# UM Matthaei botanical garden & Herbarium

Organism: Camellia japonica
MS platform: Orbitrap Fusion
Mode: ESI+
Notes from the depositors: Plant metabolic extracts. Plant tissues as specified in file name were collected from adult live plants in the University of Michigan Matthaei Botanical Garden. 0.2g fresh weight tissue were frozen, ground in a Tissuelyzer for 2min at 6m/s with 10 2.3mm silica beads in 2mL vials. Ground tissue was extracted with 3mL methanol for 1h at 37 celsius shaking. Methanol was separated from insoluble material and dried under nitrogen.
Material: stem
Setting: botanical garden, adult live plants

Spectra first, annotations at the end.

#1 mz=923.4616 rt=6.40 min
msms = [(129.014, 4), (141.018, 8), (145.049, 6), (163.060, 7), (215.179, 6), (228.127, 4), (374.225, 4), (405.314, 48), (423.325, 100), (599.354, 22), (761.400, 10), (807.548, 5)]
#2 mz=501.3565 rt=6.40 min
msms = [(95.086, 10, "C7H11+"), (109.101, 8, "C8H13+"), (141.018, 8, "C6H5O4+"), (161.132, 7), (163.060, 11, "C6H11O5+"), (173.132, 10, "C13H17+"), (175.148, 71, "C13H19+"), (187.148, 18, "C14H19+"), (189.164, 15, "C14H21+"), (191.144, 8, "C13H19O+"), (199.148, 9, "C15H19+"), (201.164, 11, "C15H21+"), (203.143, 60, "C14H19O+"), (203.180, 7, "C15H23+"), (205.158, 8, "C14H21O+"), (213.165, 10, "C16H21+"), (215.178, 8), (217.158, 25, "C15H21O+"), (231.174, 14, "C16H23O+"), (235.169, 100, "C15H23O2+"), (249.185, 12, "C16H25O2+"), (393.315, 19, "C28H41O+ loss of C3H8O4"), (405.314, 13, "C29H41O+ loss of C2H8O4"), (411.326, 9, "C28H43O2+ loss of C3H6O3"), (421.307, 10), (423.326, 18, "C29H43O2+ loss of C2H6O3"), (433.309, 10, "C30H41O2+ loss of CH8O3"), (465.339, 8, "C31H45O3+ loss of 2 H2O")]
#3 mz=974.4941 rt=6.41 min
msms = [(73.029, 3), (85.029, 6, "C4H5O2+"), (91.039, 5, "C3H7O3+"), (95.086, 5, "C7H11+"), (97.029, 9, "C5H5O2+"), (115.039, 5, "C5H7O3+"), (127.039, 5, "C6H7O3+"), (133.049, 6, "C5H9O4+"), (141.018, 15, "C6H5O4+"), (145.049, 8, "C6H9O4+"), (159.029, 5, "C6H7O5+"), (163.060, 14, "C6H11O5+"), (201.164, 3), (203.143, 45, "C14H19O+"), (217.158, 4), (235.168, 6, "C15H23O2+"), (273.060, 4), (301.216, 3), (391.300, 8, "C28H39O+"), (409.309, 30, "C28H41O2+"), (419.294, 14, "C29H39O2+"), (427.320, 22, "C28H43O3+"), (433.310, 8, "C30H41O2+"), (437.304, 7, "C29H41O3+"), (451.320, 100, "C30H43O3+"), (469.330, 49, "C30H45O4+"), (487.340, 9, "C30H47O5+")]
#4 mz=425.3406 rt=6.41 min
msms = [(81.070, 4), (95.086, 63, "C7H11+"), (107.086, 4), (109.101, 6, "C8H13+"), (119.086, 4, "C9H11+"), (121.101, 5, "C9H13+"), (123.117, 4, "C9H15+"), (133.101, 3), (135.117, 8, "C10H15+"), (137.132, 4, "C10H17+"), (149.132, 7, "C11H17+"), (175.148, 6, "C13H19+"), (177.163, 3), (187.148, 5, "C14H19+"), (189.163, 26, "C14H21+"), (191.179, 35, "C14H23+"), (201.163, 6, "C15H21+"), (203.142, 10, "C14H19O+"), (203.179, 9, "C15H23+"), (205.158, 3), (207.175, 4), (217.158, 14, "C15H21O+"), (233.152, 7), (257.189, 4), (313.252, 19, "C22H33O+ loss of C7H12O"), (389.319, 4), (407.330, 100, "C29H43O+ loss of H2O"), (425.340, 54, "C29H45O2+ precursor")]
#5 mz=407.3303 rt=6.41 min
msms = [(95.086, 75, "C7H11+"), (109.101, 3), (123.117, 2), (135.117, 3), (137.132, 2), (149.132, 3), (161.132, 2), (187.148, 4, "C14H19+"), (189.163, 5, "C14H21+"), (191.179, 3), (201.163, 5, "C15H21+"), (203.143, 8, "C14H19O+"), (203.179, 6, "C15H23+"), (217.158, 9, "C15H21O+ loss of C14H22"), (229.195, 2), (255.174, 3, "C18H23O+ loss of C11H20"), (257.191, 4, "C18H25O+ loss of C11H18"), (271.205, 3, "C19H27O+ loss of C10H16"), (313.252, 22, "C22H33O+ loss of C7H10"), (389.319, 9, "C29H41+ loss of H2O"), (407.330, 100, "C29H43O+ precursor")]
#6 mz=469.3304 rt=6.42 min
msms = [(95.086, 56, "C7H11+"), (121.101, 4, "C9H13+"), (133.101, 4, "C10H13+"), (147.117, 5, "C11H15+"), (159.117, 7, "C12H15+"), (161.132, 7, "C12H17+"), (173.132, 9, "C13H17+"), (175.148, 10, "C13H19+"), (187.148, 15, "C14H19+"), (189.163, 6, "C14H21+"), (199.148, 7, "C15H19+"), (201.127, 5, "C14H17O+"), (201.164, 6, "C15H21+"), (203.143, 58, "C14H19O+"), (205.158, 6, "C14H21O+"), (215.142, 7, "C15H19O+"), (217.158, 18, "C15H21O+"), (219.174, 8, "C15H23O+"), (233.154, 6, "C15H21O2+"), (235.169, 4, "C15H23O2+"), (373.289, 4, "C28H37+ loss of C2H8O4"), (391.298, 21, "C28H39O+ loss of C2H6O3"), (409.308, 14), (419.294, 17, "C29H39O2+ loss of CH6O2"), (433.311, 6, "C30H41O2+ loss of 2 H2O"), (437.305, 5, "C29H41O3+ loss of CH4O"), (451.321, 30, "C30H43O3+ loss of H2O"), (469.331, 100, "C30H45O4+ precursor")]
#7 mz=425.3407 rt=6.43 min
msms = [(81.070, 3), (95.086, 56, "C7H11+"), (107.086, 4), (109.101, 5, "C8H13+"), (119.086, 4, "C9H11+"), (121.101, 5, "C9H13+"), (123.117, 4), (135.117, 8, "C10H15+"), (137.132, 4, "C10H17+"), (149.132, 5, "C11H17+"), (161.132, 3), (175.148, 5, "C13H19+"), (187.147, 4, "C14H19+"), (189.163, 23, "C14H21+"), (191.179, 26, "C14H23+"), (201.163, 6, "C15H21+"), (203.143, 10, "C14H19O+"), (203.179, 8, "C15H23+"), (205.158, 3), (217.158, 14, "C15H21O+"), (233.153, 7, "C15H21O2+ loss of C14H24"), (257.189, 3), (313.252, 17, "C22H33O+ loss of C7H12O"), (389.320, 4), (407.330, 100, "C29H43O+ loss of H2O"), (425.341, 40, "C29H45O2+ precursor")]
#8 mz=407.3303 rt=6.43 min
msms = [(95.086, 83, "C7H11+"), (109.101, 3), (135.117, 3, "C10H15+"), (137.132, 3), (149.132, 3), (187.148, 3), (189.163, 6, "C14H21+"), (191.179, 3), (201.163, 6, "C15H21+"), (203.143, 8, "C14H19O+"), (203.179, 7, "C15H23+"), (217.158, 9, "C15H21O+ loss of C14H22"), (255.174, 4, "C18H23O+ loss of C11H20"), (257.190, 4, "C18H25O+ loss of C11H18"), (269.190, 3), (271.205, 4, "C19H27O+ loss of C10H16"), (313.252, 23, "C22H33O+ loss of C7H10"), (389.319, 9, "C29H41+ loss of H2O"), (407.330, 100, "C29H43O+ precursor")]
#9 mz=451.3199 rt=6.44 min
msms = [(95.086, 35, "C7H11+"), (107.086, 10, "C8H11+"), (109.101, 6, "C8H13+"), (121.101, 7, "C9H13+"), (135.117, 10, "C10H15+"), (137.096, 5, "C9H13O+"), (147.117, 7, "C11H15+"), (159.116, 8, "C12H15+"), (173.132, 9, "C13H17+"), (185.132, 7), (187.148, 20, "C14H19+"), (201.127, 6, "C14H17O+"), (201.163, 10, "C15H21+"), (203.143, 100, "C14H19O+"), (215.143, 17, "C15H19O+"), (217.158, 6, "C15H21O+"), (223.148, 5, "C17H19+"), (229.159, 6, "C16H21O+"), (251.180, 14, "C19H23+"), (277.195, 6, "C21H25+ loss of C9H18O3"), (279.209, 6), (291.210, 5, "C22H27+ loss of C8H16O3"), (373.287, 10), (391.299, 39, "C28H39O+ loss of C2H4O2"), (401.285, 12, "C29H37O+ loss of CH6O2"), (419.295, 19, "C29H39O2+ loss of CH4O"), (433.311, 21, "C30H41O2+ loss of H2O"), (451.320, 94, "C30H43O3+ precursor")]
#10 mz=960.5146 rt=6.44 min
msms = [(75.103, 4), (85.029, 21, "C4H5O2+"), (91.039, 13, "C3H7O3+"), (95.086, 9, "C7H11+"), (97.029, 17, "C5H5O2+"), (127.039, 30, "C6H7O3+"), (141.018, 48, "C6H5O4+"), (145.049, 45, "C6H9O4+"), (159.029, 23, "C6H7O5+"), (163.060, 100, "C6H11O5+"), (177.040, 11, "C6H9O6+"), (285.061, 5, "C12H13O8+"), (321.081, 9, "C12H17O10+"), (339.092, 12, "C12H19O11+"), (407.330, 60, "C29H43O+"), (425.341, 14, "C29H45O2+")]
#11 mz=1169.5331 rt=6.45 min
msms = [(365.105, 100, "C12H22NaO11+"), (385.073, 4), (727.189, 82, "C26H40NaO22+"), (1169.533, 66, "C55H86NaO25+ precursor")]
#12 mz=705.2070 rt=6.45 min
msms = [(61.029, 4, "C2H5O2+"), (81.034, 8, "C5H5O+"), (85.029, 41, "C4H5O2+"), (91.039, 13, "C3H7O3+"), (97.029, 42, "C5H5O2+"), (99.045, 5, "C5H7O2+"), (109.029, 7, "C6H5O2+"), (127.039, 65, "C6H7O3+"), (133.050, 5, "C5H9O4+"), (141.018, 37, "C6H5O4+"), (145.049, 46, "C6H9O4+"), (159.029, 9, "C6H7O5+"), (163.060, 37, "C6H11O5+"), (187.060, 100, "C8H11O5+"), (205.070, 98, "C8H13O6+"), (337.403, 4), (363.091, 14, "C14H19O11+")]

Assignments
1 (923.4616): No confident match or formula.
2 (501.3565): Ion formula C31H49O5+; adduct and structure open.
3 (974.4941): C47H76NO20+; most likely C47H72O20 as [M+NH4]+. No structure assigned.
4 (425.3406): Ion formula C29H45O2+; adduct and structure open.
5 (407.3303): Ion formula C29H43O+; adduct and structure open.
6 (469.3304): Ion formula C30H45O4+; adduct and structure open. Possibly formed in the source.
7 (425.3407): Ion formula C29H45O2+; adduct and structure open.
8 (407.3303): Ion formula C29H43O+; adduct and structure open.
9 (451.3199): Ion formula C30H43O3+; adduct and structure open. Possibly formed in the source.
10 (960.5146): C47H78NO19+; most likely C47H74O19 as [M+NH4]+. No structure assigned.
11 (1169.5331): C55H86NaO25+; most likely C55H86O25 as [M+Na]+. No structure assigned. Class: Prenol lipids.
Structure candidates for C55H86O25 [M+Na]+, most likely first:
  Camellioside B, CC(=O)OC1C(CO)OC(OC2C(OC3CCC4(C)C(CCC5(C)C4CC=C4C6CC(C)(C)CCC6(O)C(=O)CC45C)C3(C)C)OC(C(=O)O)C(O)C2OC2OC(CO)C(O)C(O)C2OC2OC(CO)C(O)C(O)C2O)C(O)C1O: 0.45
  Camellidin I, CC(=O)OC12CC(C)(C)CCC1C(=O)CC1(C)C2=CCC2C3(C)CCC(OC4OC(C(=O)O)C(OC5OC(CO)C(O)C(O)C5OC5OC(CO)C(O)C(O)C5O)C(O)C4OC4OC(CO)C(O)C(O)C4O)C(C)(C)C3CCC21C: 0.09
  CC(=O)OC12CC(C)(C)CCC1C(=O)CC1(C)C2=CCC2C3(C)CCC(OC4OC(C(=O)O)C(O)C(OC5OC(CO)C(O)C(O)C5OC5OC(CO)C(O)C(O)C5O)C4OC4OC(CO)C(O)C(O)C4O)C(C)(C)C3CCC21C: 0.05
  CC(=O)OC12CC(C)(C)CCC1C(=O)CC1(C)C2=CCC2C3(C)CCC(OC4OC(C(=O)O)C(OC5OC(CO)C(OC6OC(CO)C(O)C(O)C6O)C(O)C5O)C(O)C4OC4OC(CO)C(O)C(O)C4O)C(C)(C)C3CCC21C: 0.03
  other: 0.38
12 (705.2070): Ion formula C26H41O22+; adduct and structure open. Class: Organooxygen compounds.
